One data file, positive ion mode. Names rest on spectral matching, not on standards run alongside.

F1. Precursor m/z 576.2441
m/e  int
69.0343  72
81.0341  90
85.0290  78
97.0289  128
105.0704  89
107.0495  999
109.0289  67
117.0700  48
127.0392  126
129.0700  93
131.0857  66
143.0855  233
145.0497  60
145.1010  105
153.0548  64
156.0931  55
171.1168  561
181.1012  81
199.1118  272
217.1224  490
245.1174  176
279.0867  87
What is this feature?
C29H38NO11+; most likely C29H34O11 as [M+NH4]+. No structure assigned. (p = 1.00). Energy setting: 27.5.
Peak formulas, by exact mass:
m/z 69.0343 C4H5O+
m/z 81.0341 C5H5O+
m/z 85.0290 C4H5O2+
m/z 97.0289 C5H5O2+
m/z 105.0704 C8H9+
m/z 107.0495 C7H7O+
m/z 109.0289 C6H5O2+
m/z 117.0700 C9H9+
m/z 127.0392 C6H7O3+
m/z 129.0700 C10H9+
m/z 131.0857 C10H11+
m/z 143.0855 C11H11+
m/z 145.0497 C6H9O4+
m/z 145.1010 C11H13+
m/z 153.0548 C8H9O3+
m/z 171.1168 C13H15+
m/z 181.1012 C14H13+
m/z 199.1118 C14H15O+
m/z 217.1224 C14H17O2+
m/z 245.1174 C15H17O3+
m/z 279.0867 C14H15O6+

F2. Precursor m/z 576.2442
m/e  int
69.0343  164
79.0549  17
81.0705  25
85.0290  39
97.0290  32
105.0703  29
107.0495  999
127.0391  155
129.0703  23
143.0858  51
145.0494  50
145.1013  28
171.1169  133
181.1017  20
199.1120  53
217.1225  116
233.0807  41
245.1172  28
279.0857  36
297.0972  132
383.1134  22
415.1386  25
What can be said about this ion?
C29H38NO11+; most likely C29H34O11 as [M+NH4]+. No structure assigned. (p = 0.97). Energy setting: 27.5.
Peak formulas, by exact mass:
m/z 69.0343 C4H5O+
m/z 107.0495 C7H7O+
m/z 127.0391 C6H7O3+
m/z 143.0858 C11H11+
m/z 145.0494 C6H9O4+
m/z 171.1169 C13H15+
m/z 199.1120 C14H15O+
m/z 217.1225 C14H17O2+
m/z 233.0807 C13H13O4+
m/z 297.0972 C14H17O7+

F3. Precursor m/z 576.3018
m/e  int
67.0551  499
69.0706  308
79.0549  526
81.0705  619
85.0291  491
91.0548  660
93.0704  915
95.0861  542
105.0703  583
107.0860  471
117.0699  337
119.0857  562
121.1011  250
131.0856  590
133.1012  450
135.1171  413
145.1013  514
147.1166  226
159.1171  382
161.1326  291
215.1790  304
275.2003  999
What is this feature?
C27H46NO12+; most likely C27H42O12 as [M+NH4]+. No structure assigned. (p = 0.92). Energy setting: 27.5.
Peak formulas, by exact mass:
m/z 67.0551 C5H7+
m/z 69.0706 C5H9+
m/z 79.0549 C6H7+
m/z 81.0705 C6H9+
m/z 85.0291 C4H5O2+
m/z 91.0548 C7H7+
m/z 93.0704 C7H9+
m/z 95.0861 C7H11+
m/z 105.0703 C8H9+
m/z 107.0860 C8H11+
m/z 117.0699 C9H9+
m/z 119.0857 C9H11+
m/z 121.1011 C9H13+
m/z 131.0856 C10H11+
m/z 133.1012 C10H13+
m/z 135.1171 C10H15+
m/z 145.1013 C11H13+
m/z 147.1166 C11H15+
m/z 159.1171 C12H15+
m/z 161.1326 C12H17+
m/z 215.1790 C16H23+
m/z 275.2003 C18H27O2+

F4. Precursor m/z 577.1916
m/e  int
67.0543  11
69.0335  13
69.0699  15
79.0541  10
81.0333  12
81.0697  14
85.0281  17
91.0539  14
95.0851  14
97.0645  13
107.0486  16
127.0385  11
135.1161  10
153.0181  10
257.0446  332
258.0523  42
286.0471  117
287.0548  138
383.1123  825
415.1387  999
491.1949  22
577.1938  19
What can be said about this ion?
The ion is C28H33O13+. Class: Flavonoids. (p = 0.98). Energy setting: 27.5.
Peak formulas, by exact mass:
m/z 257.0446 C14H9O5+
m/z 286.0471 C15H10O6+•
m/z 287.0548 C15H11O6+
m/z 383.1123 C21H19O7+
m/z 415.1387 C22H23O8+
m/z 577.1938 C28H33O13+ precursor

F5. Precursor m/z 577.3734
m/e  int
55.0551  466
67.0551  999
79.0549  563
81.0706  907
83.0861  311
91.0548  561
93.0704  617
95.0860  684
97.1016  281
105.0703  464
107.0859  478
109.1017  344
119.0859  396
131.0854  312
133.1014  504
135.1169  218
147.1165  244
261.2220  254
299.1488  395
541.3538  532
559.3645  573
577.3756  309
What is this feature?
The ion is C33H53O8+. (p = 0.93). Energy setting: 27.5.
Peak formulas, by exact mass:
m/z 55.0551 C4H7+
m/z 67.0551 C5H7+
m/z 79.0549 C6H7+
m/z 81.0706 C6H9+
m/z 83.0861 C6H11+
m/z 91.0548 C7H7+
m/z 93.0704 C7H9+
m/z 95.0860 C7H11+
m/z 97.1016 C7H13+
m/z 105.0703 C8H9+
m/z 107.0859 C8H11+
m/z 109.1017 C8H13+
m/z 119.0859 C9H11+
m/z 131.0854 C10H11+
m/z 133.1014 C10H13+
m/z 135.1169 C10H15+
m/z 147.1165 C11H15+
m/z 261.2220 C18H29O+
m/z 299.1488 C15H23O6+
m/z 541.3538 C33H49O6+ (2 H2O lost)
m/z 559.3645 C33H51O7+ (H2O lost)
m/z 577.3756 C33H53O8+ precursor

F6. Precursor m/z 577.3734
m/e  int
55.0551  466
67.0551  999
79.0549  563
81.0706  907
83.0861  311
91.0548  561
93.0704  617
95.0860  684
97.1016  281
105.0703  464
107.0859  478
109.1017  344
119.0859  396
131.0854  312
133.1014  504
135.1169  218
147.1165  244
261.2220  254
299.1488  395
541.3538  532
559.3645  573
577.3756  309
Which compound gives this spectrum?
The ion is C33H53O8+. (p = 0.93). Energy setting: 27.5.
Peak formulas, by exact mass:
m/z 55.0551 C4H7+
m/z 67.0551 C5H7+
m/z 79.0549 C6H7+
m/z 81.0706 C6H9+
m/z 83.0861 C6H11+
m/z 91.0548 C7H7+
m/z 93.0704 C7H9+
m/z 95.0860 C7H11+
m/z 97.1016 C7H13+
m/z 105.0703 C8H9+
m/z 107.0859 C8H11+
m/z 109.1017 C8H13+
m/z 119.0859 C9H11+
m/z 131.0854 C10H11+
m/z 133.1014 C10H13+
m/z 135.1169 C10H15+
m/z 147.1165 C11H15+
m/z 261.2220 C18H29O+
m/z 299.1488 C15H23O6+
m/z 541.3538 C33H49O6+ (2 H2O lost)
m/z 559.3645 C33H51O7+ (H2O lost)
m/z 577.3756 C33H53O8+ precursor

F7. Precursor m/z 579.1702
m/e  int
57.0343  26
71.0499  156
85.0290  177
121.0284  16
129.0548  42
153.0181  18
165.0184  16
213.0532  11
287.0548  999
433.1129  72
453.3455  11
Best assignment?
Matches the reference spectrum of Kaempferitrin. Formula C27H30O14, ion [M+H]+, structure CC1OC(Oc2cc(O)c3c(=O)c(OC4OC(C)C(O)C(O)C4O)c(-c4ccc(O)cc4)oc3c2)C(O)C(O)C1O. Isomers are not excluded. Belongs to Phenylpropanoids and polyketides > Flavonoids. Energy setting: 27.5.
Peak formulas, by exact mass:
m/z 57.0343 C3H5O+
m/z 71.0499 C4H7O+
m/z 85.0290 C4H5O2+
m/z 129.0548 C6H9O3+
m/z 287.0548 C15H11O6+
m/z 433.1129 C21H21O10+

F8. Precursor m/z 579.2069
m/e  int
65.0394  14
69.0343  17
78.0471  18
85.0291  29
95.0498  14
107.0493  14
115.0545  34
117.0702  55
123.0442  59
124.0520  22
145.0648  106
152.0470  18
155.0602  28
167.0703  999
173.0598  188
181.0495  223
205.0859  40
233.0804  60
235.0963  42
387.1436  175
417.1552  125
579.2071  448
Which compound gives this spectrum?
The ion is C28H35O13+. Class: Lignan glycosides. (p = 1.00). Energy setting: 27.5.
Peak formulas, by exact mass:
m/z 117.0702 C9H9+
m/z 123.0442 C7H7O2+
m/z 145.0648 C10H9O+
m/z 167.0703 C9H11O3+
m/z 173.0598 C11H9O2+
m/z 181.0495 C9H9O4+
m/z 205.0859 C12H13O3+
m/z 233.0804 C13H13O4+
m/z 235.0963 C13H15O4+
m/z 387.1436 C21H23O7+
m/z 417.1552 C22H25O8+
m/z 579.2071 C28H35O13+ precursor
Ranked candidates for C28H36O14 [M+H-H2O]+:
0.15 COc1cc(C2OCC3(OC4OC(CO)C(O)C(O)C4O)C(c4cc(OC)c(O)c(OC)c4)OCC23)cc(OC)c1O
0.85 not listed

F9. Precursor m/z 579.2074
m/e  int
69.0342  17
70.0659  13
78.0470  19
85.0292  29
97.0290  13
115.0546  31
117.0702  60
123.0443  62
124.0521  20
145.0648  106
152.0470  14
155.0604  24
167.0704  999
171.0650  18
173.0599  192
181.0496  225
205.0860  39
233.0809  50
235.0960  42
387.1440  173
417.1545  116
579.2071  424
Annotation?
The ion is C28H35O13+. Class: Lignan glycosides. (p = 1.00). Energy setting: 27.5.
Peak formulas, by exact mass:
m/z 117.0702 C9H9+
m/z 123.0443 C7H7O2+
m/z 145.0648 C10H9O+
m/z 167.0704 C9H11O3+
m/z 173.0599 C11H9O2+
m/z 181.0496 C9H9O4+
m/z 233.0809 C13H13O4+
m/z 387.1440 C21H23O7+
m/z 417.1545 C22H25O8+
m/z 579.2071 C28H35O13+ precursor

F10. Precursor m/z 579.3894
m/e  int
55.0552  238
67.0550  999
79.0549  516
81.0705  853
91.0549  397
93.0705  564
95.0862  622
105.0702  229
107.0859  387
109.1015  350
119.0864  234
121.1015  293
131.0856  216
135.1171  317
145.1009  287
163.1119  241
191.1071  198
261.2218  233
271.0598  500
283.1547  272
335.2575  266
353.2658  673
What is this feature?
The ion is C33H55O8+. (p = 0.97). Energy setting: 27.5.
Peak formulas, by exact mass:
m/z 55.0552 C4H7+
m/z 67.0550 C5H7+
m/z 79.0549 C6H7+
m/z 81.0705 C6H9+
m/z 91.0549 C7H7+
m/z 93.0705 C7H9+
m/z 95.0862 C7H11+
m/z 105.0702 C8H9+
m/z 107.0859 C8H11+
m/z 109.1015 C8H13+
m/z 119.0864 C9H11+
m/z 121.1015 C9H13+
m/z 131.0856 C10H11+
m/z 135.1171 C10H15+
m/z 145.1009 C11H13+
m/z 163.1119 C11H15O+
m/z 191.1071 C12H15O2+
m/z 261.2218 C18H29O+
m/z 271.0598 C15H11O5+
m/z 283.1547 C15H23O5+

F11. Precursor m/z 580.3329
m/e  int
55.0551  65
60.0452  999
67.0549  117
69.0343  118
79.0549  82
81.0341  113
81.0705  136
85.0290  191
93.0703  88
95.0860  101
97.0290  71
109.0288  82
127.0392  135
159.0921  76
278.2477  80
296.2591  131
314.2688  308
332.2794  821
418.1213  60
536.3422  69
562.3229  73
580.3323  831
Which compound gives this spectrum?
C27H50NO12+; most likely C27H49NO12 as [M+H]+. No structure assigned. (p = 0.98). Energy setting: 27.5.
Peak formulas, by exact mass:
m/z 55.0551 C4H7+
m/z 60.0452 C2H6NO+
m/z 67.0549 C5H7+
m/z 69.0343 C4H5O+
m/z 79.0549 C6H7+
m/z 81.0341 C5H5O+
m/z 81.0705 C6H9+
m/z 85.0290 C4H5O2+
m/z 93.0703 C7H9+
m/z 95.0860 C7H11+
m/z 97.0290 C5H5O2+
m/z 109.0288 C6H5O2+
m/z 127.0392 C6H7O3+
m/z 278.2477 C18H32NO+
m/z 296.2591 C18H34NO2+
m/z 314.2688 C18H36NO3+
m/z 332.2794 C18H38NO4+
m/z 562.3229 C27H48NO11+ (H2O lost)
m/z 580.3323 C27H50NO12+ precursor

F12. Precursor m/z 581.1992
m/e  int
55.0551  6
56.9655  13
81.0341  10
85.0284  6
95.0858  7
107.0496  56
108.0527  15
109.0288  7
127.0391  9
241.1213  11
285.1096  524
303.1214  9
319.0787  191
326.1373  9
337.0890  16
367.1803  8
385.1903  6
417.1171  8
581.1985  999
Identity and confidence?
C29H34NaO11+; most likely C29H34O11 as [M+Na]+. No structure assigned. (p = 0.96). Energy setting: 27.5.
Peak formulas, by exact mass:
m/z 107.0496 C7H7O+
m/z 285.1096 C15H18NaO4+
m/z 319.0787 C14H16NaO7+
m/z 581.1985 C29H34NaO11+ precursor

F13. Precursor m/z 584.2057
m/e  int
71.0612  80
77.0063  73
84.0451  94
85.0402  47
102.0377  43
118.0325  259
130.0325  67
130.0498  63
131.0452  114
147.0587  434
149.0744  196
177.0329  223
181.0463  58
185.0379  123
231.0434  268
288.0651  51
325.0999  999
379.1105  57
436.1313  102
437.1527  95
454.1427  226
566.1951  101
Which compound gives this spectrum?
C21H38N5O10S2+; most likely C21H37N5O10S2 as [M+H]+. No structure assigned. (p = 0.93). Energy setting: 27.5.
Peak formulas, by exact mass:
m/z 71.0612 C3H7N2+
m/z 77.0063 C2H5OS+
m/z 84.0451 C4H6NO+
m/z 85.0402 C3H5N2O+
m/z 102.0377 C4H8NS+
m/z 118.0325 C4H8NOS+
m/z 130.0325 C5H8NOS+
m/z 130.0498 C5H8NO3+
m/z 131.0452 C4H7N2O3+
m/z 147.0587 C5H11N2OS+
m/z 149.0744 C5H13N2OS+
m/z 185.0379 C7H9N2O2S+
m/z 231.0434 C8H11N2O4S+
m/z 288.0651 C10H14N3O5S+
m/z 436.1313 C14H30NO10S2+
m/z 454.1427 C15H28N5O7S2+
m/z 566.1951 C21H36N5O9S2+ (H2O lost)
Ranked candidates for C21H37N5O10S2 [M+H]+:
0.23 CC(C)(CO)C(O)C(=O)NCCC(=O)NCCSSCC(NC(=O)CCC(N)C(=O)O)C(=O)NCC(=O)O (in silico)
0.77 not listed

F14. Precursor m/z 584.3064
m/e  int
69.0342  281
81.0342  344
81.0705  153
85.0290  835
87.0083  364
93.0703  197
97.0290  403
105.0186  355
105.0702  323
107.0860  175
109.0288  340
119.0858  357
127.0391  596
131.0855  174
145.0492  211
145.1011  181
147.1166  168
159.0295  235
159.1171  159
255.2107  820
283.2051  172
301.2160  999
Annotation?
C29H46NO11+; most likely C29H42O11 as [M+NH4]+. No structure assigned. Class: Prenol lipids. (p = 0.98). Energy setting: 27.5.
Peak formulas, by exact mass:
m/z 69.0342 C4H5O+
m/z 81.0342 C5H5O+
m/z 81.0705 C6H9+
m/z 85.0290 C4H5O2+
m/z 87.0083 C3H3O3+
m/z 93.0703 C7H9+
m/z 97.0290 C5H5O2+
m/z 105.0186 C3H5O4+
m/z 105.0702 C8H9+
m/z 107.0860 C8H11+
m/z 109.0288 C6H5O2+
m/z 119.0858 C9H11+
m/z 127.0391 C6H7O3+
m/z 131.0855 C10H11+
m/z 145.0492 C6H9O4+
m/z 145.1011 C11H13+
m/z 147.1166 C11H15+
m/z 159.0295 C6H7O5+
m/z 159.1171 C12H15+
m/z 255.2107 C19H27+
m/z 301.2160 C20H29O2+

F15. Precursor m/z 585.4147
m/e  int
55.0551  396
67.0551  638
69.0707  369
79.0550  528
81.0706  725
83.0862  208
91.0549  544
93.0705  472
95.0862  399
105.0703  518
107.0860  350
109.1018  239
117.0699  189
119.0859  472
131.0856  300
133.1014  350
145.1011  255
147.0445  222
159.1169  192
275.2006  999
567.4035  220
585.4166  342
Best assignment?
The ion is C36H57O6+. (p = 0.94). Energy setting: 27.5.
Peak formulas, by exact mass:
m/z 55.0551 C4H7+
m/z 67.0551 C5H7+
m/z 69.0707 C5H9+
m/z 79.0550 C6H7+
m/z 81.0706 C6H9+
m/z 83.0862 C6H11+
m/z 91.0549 C7H7+
m/z 93.0705 C7H9+
m/z 95.0862 C7H11+
m/z 105.0703 C8H9+
m/z 107.0860 C8H11+
m/z 109.1018 C8H13+
m/z 117.0699 C9H9+
m/z 119.0859 C9H11+
m/z 131.0856 C10H11+
m/z 133.1014 C10H13+
m/z 145.1011 C11H13+
m/z 147.0445 C9H7O2+
m/z 159.1169 C12H15+
m/z 275.2006 C18H27O2+
m/z 585.4166 C36H57O6+ precursor

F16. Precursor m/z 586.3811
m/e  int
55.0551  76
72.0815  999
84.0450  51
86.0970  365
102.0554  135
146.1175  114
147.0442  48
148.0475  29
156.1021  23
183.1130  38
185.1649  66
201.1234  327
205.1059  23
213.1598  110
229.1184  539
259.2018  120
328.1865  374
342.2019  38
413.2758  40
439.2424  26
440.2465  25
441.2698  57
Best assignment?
C28H52N5O8+; most likely C28H51N5O8 as [M+H]+. No structure assigned. Class: Carboxylic acids and derivatives. (p = 0.99). Energy setting: 27.5.
Peak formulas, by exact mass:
m/z 55.0551 C4H7+
m/z 72.0815 C4H10N+
m/z 84.0450 C4H6NO+
m/z 86.0970 C5H12N+
m/z 102.0554 C4H8NO2+
m/z 146.1175 C7H16NO2+
m/z 147.0442 C9H7O2+
m/z 185.1649 C10H21N2O+
m/z 201.1234 C9H17N2O3+
m/z 213.1598 C11H21N2O2+
m/z 229.1184 C10H17N2O4+
m/z 259.2018 C13H27N2O3+
m/z 328.1865 C15H26N3O5+
m/z 413.2758 C20H37N4O5+

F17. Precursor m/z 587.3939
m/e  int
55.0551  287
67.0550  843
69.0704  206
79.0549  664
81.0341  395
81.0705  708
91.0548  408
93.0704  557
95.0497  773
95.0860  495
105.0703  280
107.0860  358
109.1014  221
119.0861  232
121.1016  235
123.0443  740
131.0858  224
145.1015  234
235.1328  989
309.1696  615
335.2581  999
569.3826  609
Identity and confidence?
The ion is C35H55O7+. (p = 0.97). Energy setting: 27.5.
Peak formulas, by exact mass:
m/z 55.0551 C4H7+
m/z 67.0550 C5H7+
m/z 69.0704 C5H9+
m/z 79.0549 C6H7+
m/z 81.0341 C5H5O+
m/z 81.0705 C6H9+
m/z 91.0548 C7H7+
m/z 93.0704 C7H9+
m/z 95.0497 C6H7O+
m/z 95.0860 C7H11+
m/z 105.0703 C8H9+
m/z 107.0860 C8H11+
m/z 109.1014 C8H13+
m/z 119.0861 C9H11+
m/z 121.1016 C9H13+
m/z 123.0443 C7H7O2+
m/z 131.0858 C10H11+
m/z 145.1015 C11H13+
m/z 235.1328 C14H19O3+
m/z 309.1696 C17H25O5+
m/z 335.2581 C21H35O3+

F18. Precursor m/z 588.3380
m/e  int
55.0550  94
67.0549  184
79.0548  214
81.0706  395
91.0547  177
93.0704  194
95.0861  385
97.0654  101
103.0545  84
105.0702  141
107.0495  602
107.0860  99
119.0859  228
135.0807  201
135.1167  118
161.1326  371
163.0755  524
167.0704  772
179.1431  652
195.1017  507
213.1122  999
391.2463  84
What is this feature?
C29H50NO11+; most likely C29H46O11 as [M+NH4]+. No structure assigned. (p = 0.99). Energy setting: 27.5.
Peak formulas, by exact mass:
m/z 55.0550 C4H7+
m/z 67.0549 C5H7+
m/z 79.0548 C6H7+
m/z 81.0706 C6H9+
m/z 91.0547 C7H7+
m/z 93.0704 C7H9+
m/z 95.0861 C7H11+
m/z 97.0654 C6H9O+
m/z 103.0545 C8H7+
m/z 105.0702 C8H9+
m/z 107.0495 C7H7O+
m/z 107.0860 C8H11+
m/z 119.0859 C9H11+
m/z 135.0807 C9H11O+
m/z 135.1167 C10H15+
m/z 161.1326 C12H17+
m/z 163.0755 C10H11O2+
m/z 167.0704 C9H11O3+
m/z 179.1431 C12H19O+
m/z 195.1017 C11H15O3+
m/z 213.1122 C11H17O4+

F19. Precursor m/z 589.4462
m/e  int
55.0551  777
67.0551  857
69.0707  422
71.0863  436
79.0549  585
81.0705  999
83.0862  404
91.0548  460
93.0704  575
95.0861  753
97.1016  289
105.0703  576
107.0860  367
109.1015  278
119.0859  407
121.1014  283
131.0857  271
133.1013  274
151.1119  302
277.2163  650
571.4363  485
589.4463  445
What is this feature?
The ion is C36H61O6+. (p = 0.97). Energy setting: 27.5.
Peak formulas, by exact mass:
m/z 55.0551 C4H7+
m/z 67.0551 C5H7+
m/z 69.0707 C5H9+
m/z 71.0863 C5H11+
m/z 79.0549 C6H7+
m/z 81.0705 C6H9+
m/z 83.0862 C6H11+
m/z 91.0548 C7H7+
m/z 93.0704 C7H9+
m/z 95.0861 C7H11+
m/z 97.1016 C7H13+
m/z 105.0703 C8H9+
m/z 107.0860 C8H11+
m/z 109.1015 C8H13+
m/z 119.0859 C9H11+
m/z 121.1014 C9H13+
m/z 131.0857 C10H11+
m/z 133.1013 C10H13+
m/z 151.1119 C10H15O+
m/z 277.2163 C18H29O2+
m/z 571.4363 C36H59O5+ (H2O lost)
m/z 589.4463 C36H61O6+ precursor

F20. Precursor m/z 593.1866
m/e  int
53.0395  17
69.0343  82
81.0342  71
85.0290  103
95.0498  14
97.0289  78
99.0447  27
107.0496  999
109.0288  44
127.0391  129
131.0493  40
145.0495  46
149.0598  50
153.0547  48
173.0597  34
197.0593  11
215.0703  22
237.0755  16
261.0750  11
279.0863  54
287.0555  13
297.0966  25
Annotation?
The ion is C28H33O14+. (p = 0.97). Energy setting: 27.5.
Peak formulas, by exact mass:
m/z 69.0343 C4H5O+
m/z 81.0342 C5H5O+
m/z 85.0290 C4H5O2+
m/z 97.0289 C5H5O2+
m/z 107.0496 C7H7O+
m/z 109.0288 C6H5O2+
m/z 127.0391 C6H7O3+
m/z 131.0493 C9H7O+
m/z 145.0495 C6H9O4+
m/z 149.0598 C9H9O2+
m/z 153.0547 C8H9O3+
m/z 279.0863 C14H15O6+

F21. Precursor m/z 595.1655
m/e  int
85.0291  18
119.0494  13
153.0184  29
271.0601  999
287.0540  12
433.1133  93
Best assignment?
The ion is C27H31O15+. (p = 1.00). Energy setting: 27.5.
Peak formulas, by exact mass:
m/z 271.0601 C15H11O5+
m/z 433.1133 C21H21O10+

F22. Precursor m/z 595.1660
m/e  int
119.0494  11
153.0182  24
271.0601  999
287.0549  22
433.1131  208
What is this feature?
The ion is C27H31O15+. (p = 1.00). Energy setting: 27.5.
Peak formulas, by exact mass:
m/z 271.0601 C15H11O5+
m/z 433.1131 C21H21O10+

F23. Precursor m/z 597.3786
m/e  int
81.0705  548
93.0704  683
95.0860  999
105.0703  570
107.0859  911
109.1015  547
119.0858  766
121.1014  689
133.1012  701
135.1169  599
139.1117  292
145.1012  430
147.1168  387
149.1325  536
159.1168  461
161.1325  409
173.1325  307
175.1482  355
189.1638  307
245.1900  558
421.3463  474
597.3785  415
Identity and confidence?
The ion is C36H53O7+. (p = 0.97). Energy setting: 27.5.
Peak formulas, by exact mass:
m/z 81.0705 C6H9+
m/z 93.0704 C7H9+
m/z 95.0860 C7H11+
m/z 105.0703 C8H9+
m/z 107.0859 C8H11+
m/z 109.1015 C8H13+
m/z 119.0858 C9H11+
m/z 121.1014 C9H13+
m/z 133.1012 C10H13+
m/z 135.1169 C10H15+
m/z 139.1117 C9H15O+
m/z 145.1012 C11H13+
m/z 147.1168 C11H15+
m/z 149.1325 C11H17+
m/z 159.1168 C12H15+
m/z 161.1325 C12H17+
m/z 173.1325 C13H17+
m/z 175.1482 C13H19+
m/z 189.1638 C14H21+
m/z 245.1900 C17H25O+
m/z 421.3463 C30H45O+
m/z 597.3785 C36H53O7+ precursor

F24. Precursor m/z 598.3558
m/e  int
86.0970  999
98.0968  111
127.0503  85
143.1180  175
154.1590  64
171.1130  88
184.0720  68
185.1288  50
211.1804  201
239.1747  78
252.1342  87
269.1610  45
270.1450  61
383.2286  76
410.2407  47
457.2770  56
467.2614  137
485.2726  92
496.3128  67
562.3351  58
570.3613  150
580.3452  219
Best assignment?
C27H48N7O8+; most likely C27H47N7O8 as [M+H]+. No structure assigned. Class: Carboxylic acids and derivatives. (p = 0.99). Energy setting: 27.5.
Peak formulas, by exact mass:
m/z 86.0970 C5H12N+
m/z 98.0968 C6H12N+
m/z 127.0503 C5H7N2O2+
m/z 143.1180 C7H15N2O+
m/z 154.1590 C10H20N+
m/z 171.1130 C8H15N2O2+
m/z 184.0720 C7H10N3O3+
m/z 185.1288 C9H17N2O2+
m/z 211.1804 C12H23N2O+
m/z 252.1342 C12H18N3O3+
m/z 270.1450 C12H20N3O4+
m/z 410.2407 C19H32N5O5+
m/z 457.2770 C20H37N6O6+
m/z 467.2614 C21H35N6O6+
m/z 485.2726 C21H37N6O7+
m/z 496.3128 C24H42N5O6+
m/z 562.3351 C27H44N7O6+ (2 H2O lost)
m/z 570.3613 C26H48N7O7+ (CO lost)
m/z 580.3452 C27H46N7O7+ (H2O lost)

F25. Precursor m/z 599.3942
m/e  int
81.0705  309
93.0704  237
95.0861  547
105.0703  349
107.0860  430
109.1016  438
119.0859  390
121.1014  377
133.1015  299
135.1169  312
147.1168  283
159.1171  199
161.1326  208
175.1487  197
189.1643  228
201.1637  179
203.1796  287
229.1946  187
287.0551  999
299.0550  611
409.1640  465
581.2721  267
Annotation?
The ion is C36H55O7+. (p = 1.00). Energy setting: 27.5.
Peak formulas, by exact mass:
m/z 81.0705 C6H9+
m/z 93.0704 C7H9+
m/z 95.0861 C7H11+
m/z 105.0703 C8H9+
m/z 107.0860 C8H11+
m/z 109.1016 C8H13+
m/z 119.0859 C9H11+
m/z 121.1014 C9H13+
m/z 133.1015 C10H13+
m/z 135.1169 C10H15+
m/z 147.1168 C11H15+
m/z 159.1171 C12H15+
m/z 161.1326 C12H17+
m/z 175.1487 C13H19+
m/z 189.1643 C14H21+
m/z 201.1637 C15H21+
m/z 203.1796 C15H23+
m/z 287.0551 C15H11O6+
m/z 299.0550 C16H11O6+

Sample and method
Species named by the depositors: Taraxacum mongolicum
MS platform: Q Exactive
Study: Reference metabolome of Taraxacum mongolicum, several tissues, redundant spectra removed
